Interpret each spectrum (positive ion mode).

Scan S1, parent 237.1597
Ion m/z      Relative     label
237.1602     999          C13H21N2O2+ precursor
137.1075     729          C8H13N2+
101.0597     558          C5H9O2+
55.0548      257          C4H7+
83.0495      96           C5H7O+
113.0156     47
124.9509     47
120.0813     45           C8H10N+
80.0431      44
132.9642     41
61.0753      38           C2H9N2+
Call: Ion formula C13H21N2O2+; adduct and structure open. Estimated probability 0.98. Retention time: 1.4 min.

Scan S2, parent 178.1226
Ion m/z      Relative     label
178.1227     999          C11H16NO+ precursor
119.0491     437          C8H7O+ (loss of C3H9N)
91.0540      163          C7H7+ (loss of C4H9NO)
58.0657      115          C3H8N+
88.0219      109
131.9746     108
155.9748     105
127.9711     47
59.9671      45
72.9370      41
61.9432      38
53.9603      38
Call: Ion formula C11H16NO+; adduct and structure open. Estimated probability 1.00. Retention time: 1.8 min.
Chance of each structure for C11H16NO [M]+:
trimethyl(phenacyl)azanium, C[N+](C)(C)CC(=O)c1ccccc1, p=23%
(3-formylphenyl)methyl-trimethylazanium, C[N+](C)(C)Cc1cccc(C=O)c1, p=18%
(2-formylphenyl)methyl-trimethylazanium, C[N+](C)(C)Cc1ccccc1C=O, p=17%
(4-formylphenyl)methyl-trimethylazanium, C[N+](C)(C)Cc1ccc(C=O)cc1, p=4%
not listed, p=38%

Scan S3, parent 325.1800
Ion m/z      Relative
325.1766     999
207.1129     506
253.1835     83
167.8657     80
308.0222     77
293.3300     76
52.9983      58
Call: Not annotated. Retention time: 1.8 min.

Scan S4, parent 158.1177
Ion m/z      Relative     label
158.1178     999          C8H16NO2+ precursor
97.0649      459          C6H9O+ (loss of C2H7NO)
69.0703      165          C5H9+ (loss of C3H7NO2)
97.1013      112          C7H13+ (loss of CH3NO2)
55.0548      64           C4H7+
117.9594     56
140.1071     34           C8H14NO+ (loss of H2O)
125.0026     33
57.0340      23           C3H5O+
55.9349      23
128.9506     19
Call: Ion formula C8H16NO2+; adduct and structure open. Estimated probability 1.00. Retention time: 2.0 min.

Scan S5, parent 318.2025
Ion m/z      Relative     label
159.1130     999          C7H15N2O2+
72.0812      231          C4H10N+
187.1078     170          C8H15N2O3+
114.0914     150          C6H12NO+
86.0967      58           C5H12N+
87.0553      47           C3H7N2O+
173.1283     46           C8H17N2O2+
204.2607     40
160.1168     37
55.0166      34
56.9356      32
53.0696      31
Call: C14H28N3O5+; most likely C14H27N3O5 as [M+H]+. No structure assigned. Class: Carboxylic acids and derivatives. Estimated probability 0.99. Retention time: 2.1 min.
Chance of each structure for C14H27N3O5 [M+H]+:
Ser-Val-Leu, CC(C)CC(NC(=O)C(NC(=O)C(N)CO)C(C)C)C(=O)O, p=15%
Ser-Val-Ile, CCC(C)C(NC(=O)C(NC(=O)C(N)CO)C(C)C)C(=O)O, p=12%
not listed, p=73%

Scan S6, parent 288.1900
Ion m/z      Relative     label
129.1022     999          C6H13N2O+
90.9767      297
157.0969     287          C7H13N2O2+
72.0811      280          C4H10N+
132.1019     87           C6H14NO2+
86.0965      83           C5H12N+
199.1339     38
263.1180     35
Call: C13H26N3O4+; most likely C13H25N3O4 as [M+H]+. No structure assigned. Class: Carboxylic acids and derivatives. Estimated probability 0.97. Retention time: 2.1 min.
Chance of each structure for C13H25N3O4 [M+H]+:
Gly-Val-Leu, CC(C)CC(NC(=O)C(NC(=O)CN)C(C)C)C(=O)O, p=32%
Gly-Val-Ile, CCC(C)C(NC(=O)C(NC(=O)CN)C(C)C)C(=O)O, p=7%
not listed, p=61%

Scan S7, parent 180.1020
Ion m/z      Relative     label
80.0497      999          C5H6N+
180.1019     925          C10H14NO2+ precursor
101.0598     617          C5H9O2+ (loss of C5H5N)
56.9653      497
55.0548      291          C4H7+
97.9916      193
116.9723     190
83.0493      142          C5H7O+ (loss of C5H7NO)
94.0648      140          C6H8N+ (loss of C4H6O2)
113.9640     138
116.0019     127
150.0916     122          C9H12NO+ (loss of CH2O)
120.0809     120          C8H10N+ (loss of C2H4O2)
72.9374      90
140.0682     41
59.0496      41           C3H7O+
119.0853     38
134.0124     37
139.9886     34
155.9753     33
Call: Ion formula C10H14NO2+; adduct and structure open. Estimated probability 1.00. Retention time: 2.3 min.
Chance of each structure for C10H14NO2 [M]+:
carboxybutylpyridinium, O=C(O)CCCC[n+]1ccccc1, p=29%
not listed, p=71%

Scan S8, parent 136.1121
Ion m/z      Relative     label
136.1121     999          C9H14N+ precursor
91.0543      220          C7H7+ (loss of C2H7N)
107.0856     46           C8H11+ (loss of CH3N)
70.9420      45
93.0699      44           C7H9+ (loss of C2H5N)
111.9686     44
81.0701      43           C6H9+ (loss of C3H5N)
79.0544      41           C6H7+ (loss of C3H7N)
117.9592     32
118.8933     32
95.0852      31           C7H11+ (loss of C2H3N)
76.9331      30
121.9718     28
56.9803      24
Call: Ion formula C9H14N+; adduct and structure open. Estimated probability 0.99. Retention time: 2.4 min.

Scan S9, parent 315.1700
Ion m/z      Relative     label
315.1696     999          C18H23N2O3+ precursor
215.1184     777          C13H15N2O+
101.0599     574          C5H9O2+
55.0547      240          C4H7+
83.0494      158          C5H7O+
123.0441     90           C7H7O2+
109.0760     82           C6H9N2+
86.0965      76           C5H12N+
107.0489     57           C7H7O+
72.0815      43           C4H10N+
233.2000     42
59.0495      40           C3H7O+
175.0762     37           C11H11O2+
134.0425     33
69.9029      31
58.9872      27
Call: Best ion formula, uncertain: C18H23N2O3+. Estimated probability 0.70. Retention time: 2.4 min.

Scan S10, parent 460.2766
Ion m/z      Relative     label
147.0765     999          C5H11N2O3+
86.0966      937          C5H12N+
173.1288     619          C8H17N2O2+
260.1604     424          C11H22N3O4+
201.1235     361          C9H17N2O3+
130.0499     359          C5H8NO3+
72.0812      58           C4H10N+
91.9093      56
87.0556      55           C3H7N2O+
87.0999      55
202.1284     54
134.1042     44
119.0495     40           C8H7O+
Call: C20H38N5O7+; most likely C20H37N5O7 as [M+H]+. No structure assigned. Estimated probability 0.99. Retention time: 2.4 min.

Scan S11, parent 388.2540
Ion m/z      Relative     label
89.0598      999          C4H9O2+ (piece *CCOCCO)
133.0860     568          C6H13O3+ (piece *CCOCCOCCO)
371.2281     150          C16H35O9+ (loss of NH3)
177.1123     148          C8H17O4+ (piece *CCOCCOCCOCCO)
87.0442      36
Call: [M+NH4]+ of C16H34O9: Octaethylene glycol, OCCOCCOCCOCCOCCOCCOCCOCCO. Estimated probability 0.90. Retention time: 2.5 min.
Chance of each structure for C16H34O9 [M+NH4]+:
Octaethylene glycol, OCCOCCOCCOCCOCCOCCOCCOCCO, p=90%
not listed, p=10%

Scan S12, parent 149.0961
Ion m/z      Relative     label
149.0963     999          C10H13O+ precursor
93.0701      361          C7H9+ (loss of C3H4O)
107.0856     261          C8H11+ (loss of C2H2O)
130.9662     257
79.0546      210          C6H7+ (loss of C4H6O)
105.0700     174          C8H9+ (loss of C2H4O)
107.9505     172
125.9615     153
89.9403      150
121.1019     143          C9H13+ (loss of CO)
131.0866     93           C10H11+ (loss of H2O)
55.0185      83           C3H3O+ (loss of C7H10)
90.9037      49
91.0544      44           C7H7+ (loss of C3H6O)
121.0291     44
113.9640     39
107.0498     36           C7H7O+ (loss of C3H6)
71.9297      35
121.0654     32           C8H9O+ (loss of C2H4)
77.9113      25
67.0548      20           C5H7+ (loss of C5H6O)
Call: Ion formula C10H13O+; adduct and structure open. Estimated probability 1.00. Retention time: 2.6 min.
Chance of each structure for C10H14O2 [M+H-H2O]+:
4-cyclohexa-1,5-dien-1-ylbutanoic acid, O=C(O)CCCC1=CCCC=C1, p=4%
not listed, p=96%

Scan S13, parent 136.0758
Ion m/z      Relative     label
136.0759     999          C8H10NO+ precursor
91.0544      560          C7H7+ (loss of CH3NO)
81.0701      401          C6H9+ (loss of C2HNO)
79.0547      182          C6H7+ (loss of C2H3NO)
67.0547      156          C5H7+ (loss of C3H3NO)
93.0702      145          C7H9+ (loss of HNCO)
109.0650     136          C7H9O+ (loss of HCN)
107.0858     131
121.0883     119
94.1132      97
95.9853      93
Call: Ion formula C8H10NO+; adduct and structure open. Estimated probability 1.00. Retention time: 2.6 min.

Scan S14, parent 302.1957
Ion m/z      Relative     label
302.1959     999          C15H28NO5+ precursor
112.0758     488          C6H10NO+
140.0706     378          C7H10NO2+
266.1755     246          C15H24NO3+ (loss of 2 H2O)
101.0596     165          C5H9O2+
100.0757     122          C5H10NO+
184.1337     115          C10H18NO2+
55.0548      41           C4H7+
166.1223     40           C10H16NO+
83.0491      39           C5H7O+
238.1807     30           C14H24NO2+ (loss of CH2O2 + H2O)
86.0966      28           C5H12N+
84.0810      22           C5H10N+
247.0474     21
219.9755     21
Call: C15H28NO5+; most likely C15H27NO5 as [M+H]+. No structure assigned. Class: Fatty Acyls. Estimated probability 0.93. Retention time: 2.6 min.

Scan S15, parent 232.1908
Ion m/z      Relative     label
232.1911     999          C12H26NO3+ precursor
112.0758     411          C6H10NO+
214.1801     366          C12H24NO2+ (loss of H2O)
101.0597     192          C5H9O2+
196.1702     189          C12H22NO+ (loss of 2 H2O)
84.0810      166          C5H10N+
130.0863     126          C6H12NO2+
55.0548      123          C4H7+
114.1280     120          C7H16N+
100.0757     102          C5H10NO+
88.0759      100          C4H10NO+
72.0812      62           C4H10N+
84.9600      56
86.0604      48           C4H8NO+
83.0493      44           C5H7O+
158.9281     41
222.8828     33
130.0766     31
176.9385     29
50.0210      27
172.9247     24
52.9834      22
58.0317      21
64.9784      21
Call: C12H26NO3+; most likely C12H25NO3 as [M+H]+. No structure assigned. Estimated probability 0.98. Retention time: 2.7 min.

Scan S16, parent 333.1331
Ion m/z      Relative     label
149.0598     999          C9H9O2+
215.1282     756
297.1122     630          C18H17O4+ (loss of 2 H2O)
279.1009     466          C18H15O3+ (loss of 3 H2O)
123.0441     451          C7H7O2+
187.0751     406          C12H11O2+
145.0643     229          C10H9O+
205.0865     170          C12H13O3+
161.0600     129          C10H9O2+
179.0705     125          C10H11O3+
298.1160     61
86.0966      56
255.1014     49           C16H15O3+ (loss of C2H6O3)
159.0804     43           C11H11O+
150.0631     41
173.1292     41
251.1075     37
333.1326     34           C18H21O6+ precursor
316.0351     33
227.1067     31
147.8391     31
133.9058     30
258.0227     30
Call: Ion formula C18H21O6+; adduct and structure open. Estimated probability 0.93. Retention time: 2.7 min.

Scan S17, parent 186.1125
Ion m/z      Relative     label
126.0914     999          C7H12NO+ (loss of C2H4O2)
186.1127     321          C9H16NO3+ precursor
83.0858      123          C6H11+
127.0948     45
55.0548      39
Call: Ion formula C9H16NO3+; adduct and structure open. Estimated probability 0.99. Retention time: 2.7 min.

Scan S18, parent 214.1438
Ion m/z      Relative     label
126.0915     999          C7H12NO+ (loss of C4H8O2)
83.0858      386          C6H11+
196.1334     198          C11H18NO2+ (loss of H2O)
55.0548      164          C4H7+
149.9405     114
86.0966      101          C5H12N+
86.0602      90           C4H8NO+
156.0812     82
214.1442     82           C11H20NO3+ precursor
72.0812      77           C4H10N+
196.0974     71
88.0758      70           C4H10NO+
131.9299     51
127.0949     33
141.0005     32
Call: Ion formula C11H20NO3+; adduct and structure open. Estimated probability 1.00. Retention time: 2.8 min.

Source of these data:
Species: Rattus norvegicus
Mass spectrometer: Q Exactive
Preparation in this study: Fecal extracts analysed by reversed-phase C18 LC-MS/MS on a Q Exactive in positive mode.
Run details: material: feces; setting: normal light-dark cycle; treatment: prebiotic diet
Title: ONR Primary - Rat - fecal
